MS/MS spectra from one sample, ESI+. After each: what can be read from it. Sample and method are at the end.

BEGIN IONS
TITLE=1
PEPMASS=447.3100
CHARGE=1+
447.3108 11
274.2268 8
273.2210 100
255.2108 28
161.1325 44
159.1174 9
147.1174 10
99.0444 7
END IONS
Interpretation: Composition C27H43O5+; not identified further. It comes off at 382 s.
Annotated peaks: 99.0444 C5H7O2+; 147.1174 C11H15+; 159.1174 C12H15+; 161.1325 C12H17+; 255.2108 C19H27+; 273.2210 C19H29O+; 447.3108 C27H43O5+ precursor

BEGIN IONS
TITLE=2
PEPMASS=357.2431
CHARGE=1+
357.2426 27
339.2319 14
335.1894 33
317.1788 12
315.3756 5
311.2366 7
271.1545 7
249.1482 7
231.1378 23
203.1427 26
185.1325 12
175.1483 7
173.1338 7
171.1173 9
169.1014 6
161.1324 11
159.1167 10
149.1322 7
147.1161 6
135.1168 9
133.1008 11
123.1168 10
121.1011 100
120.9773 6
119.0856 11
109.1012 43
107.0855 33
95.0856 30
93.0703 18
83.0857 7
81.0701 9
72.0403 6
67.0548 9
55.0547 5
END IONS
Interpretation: Composition C23H33O3+; not identified further. It comes off at 382 s.
Annotated peaks: 55.0547 C4H7+; 67.0548 C5H7+; 81.0701 C6H9+; 83.0857 C6H11+; 93.0703 C7H9+; 95.0856 C7H11+; 107.0855 C8H11+; 109.1012 C8H13+; 119.0856 C9H11+; 121.1011 C9H13+; 123.1168 C9H15+; 133.1008 C10H13+; 135.1168 C10H15+; 147.1161 C11H15+; 149.1322 C11H17+; 159.1167 C12H15+; 161.1324 C12H17+; 169.1014 C13H13+; 171.1173 C13H15+; 175.1483 C13H19+; 185.1325 C14H17+; 203.1427 C14H19O+; 231.1378 C15H19O2+; 249.1482 C15H21O3+; 311.2366 C22H31O+ (CH2O2 lost); 339.2319 C23H31O2+ (H2O lost); 357.2426 C23H33O3+ precursor

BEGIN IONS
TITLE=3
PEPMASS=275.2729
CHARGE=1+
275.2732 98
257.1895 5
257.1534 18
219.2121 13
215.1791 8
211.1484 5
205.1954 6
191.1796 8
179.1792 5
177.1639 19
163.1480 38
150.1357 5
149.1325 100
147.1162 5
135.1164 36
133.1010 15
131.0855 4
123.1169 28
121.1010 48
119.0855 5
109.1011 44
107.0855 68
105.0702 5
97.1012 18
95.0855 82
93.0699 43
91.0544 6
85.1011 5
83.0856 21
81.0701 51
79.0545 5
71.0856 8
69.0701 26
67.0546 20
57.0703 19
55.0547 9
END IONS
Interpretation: Composition C20H35+; not identified further. It comes off at 383 s.
Annotated peaks: 55.0547 C4H7+; 57.0703 C4H9+; 67.0546 C5H7+; 69.0701 C5H9+; 71.0856 C5H11+; 79.0545 C6H7+; 81.0701 C6H9+; 83.0856 C6H11+; 85.1011 C6H13+; 91.0544 C7H7+; 93.0699 C7H9+; 95.0855 C7H11+; 97.1012 C7H13+; 105.0702 C8H9+; 107.0855 C8H11+; 109.1011 C8H13+; 119.0855 C9H11+; 121.1010 C9H13+; 123.1169 C9H15+; 133.1010 C10H13+; 135.1164 C10H15+; 147.1162 C11H15+; 149.1325 C11H17+; 163.1480 C12H19+; 177.1639 C13H21+ (C7H14 lost); 179.1792 C13H23+ (C7H12 lost); 191.1796 C14H23+ (C6H12 lost); 205.1954 C15H25+ (C5H10 lost); 275.2732 C20H35+ precursor

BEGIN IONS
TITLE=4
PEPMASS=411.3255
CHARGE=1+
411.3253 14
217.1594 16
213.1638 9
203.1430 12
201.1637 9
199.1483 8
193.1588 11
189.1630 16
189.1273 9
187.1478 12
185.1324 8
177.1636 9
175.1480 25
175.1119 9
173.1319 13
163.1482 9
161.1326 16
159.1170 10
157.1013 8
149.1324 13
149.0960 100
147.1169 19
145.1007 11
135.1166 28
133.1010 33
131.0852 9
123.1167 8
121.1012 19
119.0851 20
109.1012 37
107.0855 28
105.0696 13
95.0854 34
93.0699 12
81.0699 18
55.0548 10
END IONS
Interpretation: Composition C28H43O2+; not identified further. It comes off at 384 s.
Annotated peaks: 55.0548 C4H7+; 81.0699 C6H9+; 93.0699 C7H9+; 95.0854 C7H11+; 105.0696 C8H9+; 107.0855 C8H11+; 109.1012 C8H13+; 119.0851 C9H11+; 121.1012 C9H13+; 123.1167 C9H15+; 131.0852 C10H11+; 133.1010 C10H13+; 135.1166 C10H15+; 145.1007 C11H13+; 147.1169 C11H15+; 149.0960 C10H13O+; 149.1324 C11H17+; 157.1013 C12H13+; 159.1170 C12H15+; 161.1326 C12H17+; 163.1482 C12H19+; 173.1319 C13H17+; 175.1119 C12H15O+; 175.1480 C13H19+; 177.1636 C13H21+; 185.1324 C14H17+; 187.1478 C14H19+; 189.1273 C13H17O+; 189.1630 C14H21+; 193.1588 C13H21O+; 199.1483 C15H19+; 201.1637 C15H21+; 203.1430 C14H19O+; 213.1638 C16H21+; 217.1594 C15H21O+; 411.3253 C28H43O2+ precursor

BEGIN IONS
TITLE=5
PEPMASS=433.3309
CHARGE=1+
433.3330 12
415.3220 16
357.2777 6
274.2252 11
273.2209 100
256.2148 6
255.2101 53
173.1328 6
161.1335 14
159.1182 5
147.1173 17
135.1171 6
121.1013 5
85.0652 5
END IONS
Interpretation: Composition C27H45O4+; not identified further. It comes off at 385 s.
Annotated peaks: 85.0652 C5H9O+; 121.1013 C9H13+; 135.1171 C10H15+; 147.1173 C11H15+; 173.1328 C13H17+; 255.2101 C19H27+; 273.2209 C19H29O+; 357.2777 C24H37O2+ (C3H8O2 lost); 415.3220 C27H43O3+ (H2O lost); 433.3330 C27H45O4+ precursor

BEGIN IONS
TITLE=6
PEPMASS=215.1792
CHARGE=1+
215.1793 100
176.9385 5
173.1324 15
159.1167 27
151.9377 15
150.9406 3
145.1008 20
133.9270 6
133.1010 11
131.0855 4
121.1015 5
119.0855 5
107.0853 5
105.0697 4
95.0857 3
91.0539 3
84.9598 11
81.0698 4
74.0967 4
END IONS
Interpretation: Composition C16H23+; not identified further. It comes off at 387 s.
Annotated peaks: 81.0698 C6H9+; 91.0539 C7H7+; 95.0857 C7H11+; 105.0697 C8H9+; 107.0853 C8H11+; 119.0855 C9H11+ (C7H12 lost); 121.1015 C9H13+ (C7H10 lost); 131.0855 C10H11+ (C6H12 lost); 133.1010 C10H13+ (C6H10 lost); 145.1008 C11H13+ (C5H10 lost); 159.1167 C12H15+ (C4H8 lost); 173.1324 C13H17+ (C3H6 lost); 215.1793 C16H23+ precursor

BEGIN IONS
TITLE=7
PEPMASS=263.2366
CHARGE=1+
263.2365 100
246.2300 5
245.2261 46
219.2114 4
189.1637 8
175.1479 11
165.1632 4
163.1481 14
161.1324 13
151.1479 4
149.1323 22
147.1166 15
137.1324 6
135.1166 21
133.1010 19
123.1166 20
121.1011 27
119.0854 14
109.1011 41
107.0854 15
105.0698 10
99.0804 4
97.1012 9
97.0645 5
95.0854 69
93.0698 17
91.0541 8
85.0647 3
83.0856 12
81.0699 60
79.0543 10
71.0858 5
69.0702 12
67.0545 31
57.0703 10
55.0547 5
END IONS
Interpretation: Composition C18H31O+; not identified further. Class: Fatty Acyls. It comes off at 387 s.
Annotated peaks: 55.0547 C4H7+; 57.0703 C4H9+; 67.0545 C5H7+; 69.0702 C5H9+; 71.0858 C5H11+; 79.0543 C6H7+; 81.0699 C6H9+; 83.0856 C6H11+; 85.0647 C5H9O+; 91.0541 C7H7+; 93.0698 C7H9+; 95.0854 C7H11+; 97.0645 C6H9O+; 97.1012 C7H13+; 99.0804 C6H11O+; 105.0698 C8H9+; 107.0854 C8H11+; 109.1011 C8H13+; 119.0854 C9H11+; 121.1011 C9H13+; 123.1166 C9H15+; 133.1010 C10H13+; 135.1166 C10H15+; 137.1324 C10H17+; 147.1166 C11H15+; 149.1323 C11H17+; 151.1479 C11H19+; 161.1324 C12H17+; 163.1481 C12H19+; 165.1632 C12H21+ (C6H10O lost); 175.1479 C13H19+ (C5H12O lost); 189.1637 C14H21+ (C4H10O lost); 219.2114 C16H27+ (C2H4O lost); 245.2261 C18H29+ (H2O lost); 263.2365 C18H31O+ precursor

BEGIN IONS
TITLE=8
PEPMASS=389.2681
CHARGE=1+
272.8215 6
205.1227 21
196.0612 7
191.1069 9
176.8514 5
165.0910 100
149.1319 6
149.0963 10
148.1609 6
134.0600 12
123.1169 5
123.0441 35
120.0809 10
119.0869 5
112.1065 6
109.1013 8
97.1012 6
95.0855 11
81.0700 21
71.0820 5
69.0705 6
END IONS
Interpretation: Composition C24H37O4+; not identified further. It comes off at 388 s.
Annotated peaks: 69.0705 C5H9+; 81.0700 C6H9+; 95.0855 C7H11+; 97.1012 C7H13+; 109.1013 C8H13+; 123.0441 C7H7O2+; 123.1169 C9H15+; 149.0963 C10H13O+; 149.1319 C11H17+; 165.0910 C10H13O2+; 191.1069 C12H15O2+; 205.1227 C13H17O2+

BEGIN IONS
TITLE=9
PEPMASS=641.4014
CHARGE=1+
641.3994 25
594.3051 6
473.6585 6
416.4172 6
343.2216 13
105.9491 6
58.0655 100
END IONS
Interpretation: No annotation. It comes off at 388 s.

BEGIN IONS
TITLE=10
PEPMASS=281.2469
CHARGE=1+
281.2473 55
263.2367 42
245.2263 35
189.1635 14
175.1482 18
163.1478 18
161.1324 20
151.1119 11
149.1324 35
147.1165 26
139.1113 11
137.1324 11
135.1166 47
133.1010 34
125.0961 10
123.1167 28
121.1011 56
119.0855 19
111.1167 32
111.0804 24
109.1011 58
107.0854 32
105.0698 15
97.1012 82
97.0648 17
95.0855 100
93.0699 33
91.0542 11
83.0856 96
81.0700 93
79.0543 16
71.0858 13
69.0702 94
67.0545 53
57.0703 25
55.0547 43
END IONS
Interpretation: Composition C18H33O2+; not identified further. Class: Fatty Acyls. It comes off at 388 s.
Annotated peaks: 55.0547 C4H7+; 57.0703 C4H9+; 67.0545 C5H7+; 69.0702 C5H9+; 71.0858 C5H11+; 79.0543 C6H7+; 81.0700 C6H9+; 83.0856 C6H11+; 91.0542 C7H7+; 93.0699 C7H9+; 95.0855 C7H11+; 97.0648 C6H9O+; 97.1012 C7H13+; 105.0698 C8H9+; 107.0854 C8H11+; 109.1011 C8H13+; 111.0804 C7H11O+; 111.1167 C8H15+; 119.0855 C9H11+; 121.1011 C9H13+; 123.1167 C9H15+; 125.0961 C8H13O+; 133.1010 C10H13+; 135.1166 C10H15+; 137.1324 C10H17+; 139.1113 C9H15O+; 147.1165 C11H15+; 149.1324 C11H17+; 151.1119 C10H15O+; 163.1478 C12H19+; 245.2263 C18H29+ (2 H2O lost); 263.2367 C18H31O+ (H2O lost); 281.2473 C18H33O2+ precursor

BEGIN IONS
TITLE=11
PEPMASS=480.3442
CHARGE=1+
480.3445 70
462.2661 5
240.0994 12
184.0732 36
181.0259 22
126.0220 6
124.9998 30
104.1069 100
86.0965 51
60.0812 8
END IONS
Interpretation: Ion C24H51NO6P+, likely [M+H]+ of C24H50NO6P; structure open. Class: Glycerophospholipids. It comes off at 389 s.
Annotated peaks: 60.0812 C3H10N+; 86.0965 C5H12N+; 104.1069 C5H14NO+; 124.9998 C2H6O4P+; 181.0259 C5H10O5P+; 184.0732 C5H15NO4P+; 240.0994 C8H19NO5P+; 480.3445 C24H51NO6P+ precursor

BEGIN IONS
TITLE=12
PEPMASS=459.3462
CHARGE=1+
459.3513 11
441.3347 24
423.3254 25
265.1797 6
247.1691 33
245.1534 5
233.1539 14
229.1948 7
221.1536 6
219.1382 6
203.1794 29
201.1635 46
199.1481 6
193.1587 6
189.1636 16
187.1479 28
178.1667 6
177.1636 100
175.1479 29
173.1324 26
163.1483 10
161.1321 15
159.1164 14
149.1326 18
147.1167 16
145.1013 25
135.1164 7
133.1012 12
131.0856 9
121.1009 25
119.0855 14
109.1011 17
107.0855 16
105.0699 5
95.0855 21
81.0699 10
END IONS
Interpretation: Ion C29H47O4+, likely [M+H]+ of C29H46O4; structure open. Class: Prenol lipids. It comes off at 389 s.
Annotated peaks: 81.0699 C6H9+; 95.0855 C7H11+; 105.0699 C8H9+; 107.0855 C8H11+; 109.1011 C8H13+; 119.0855 C9H11+; 121.1009 C9H13+; 131.0856 C10H11+; 133.1012 C10H13+; 135.1164 C10H15+; 145.1013 C11H13+; 147.1167 C11H15+; 149.1326 C11H17+; 159.1164 C12H15+; 161.1321 C12H17+; 163.1483 C12H19+; 173.1324 C13H17+; 175.1479 C13H19+; 177.1636 C13H21+; 187.1479 C14H19+; 189.1636 C14H21+; 193.1587 C13H21O+; 199.1481 C15H19+; 201.1635 C15H21+; 203.1794 C15H23+; 219.1382 C14H19O2+; 221.1536 C14H21O2+; 229.1948 C17H25+; 233.1539 C15H21O2+; 245.1534 C16H21O2+; 247.1691 C16H23O2+; 265.1797 C16H25O3+; 423.3254 C29H43O2+ (2 H2O lost); 441.3347 C29H45O3+ (H2O lost); 459.3513 C29H47O4+ precursor

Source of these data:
Sample origin: Mus musculus
MS platform: Q Exactive
Study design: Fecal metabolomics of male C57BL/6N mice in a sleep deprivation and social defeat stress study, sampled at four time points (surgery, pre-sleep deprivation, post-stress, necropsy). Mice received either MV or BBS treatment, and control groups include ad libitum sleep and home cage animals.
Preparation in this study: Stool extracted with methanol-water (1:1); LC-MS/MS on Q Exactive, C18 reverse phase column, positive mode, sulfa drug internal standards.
Run details: strain: C57BL/6N; latitude and longitude as deposited: 42.06 N, 87.67 W; material: stool; treatment: MV; time: pre sleep deprivation; sleep: ad libitum; method: C18 reverse phase, positive mode, Q Exactive; extract: methanol-water (1:1)
Data set: ONR Primary - Stool
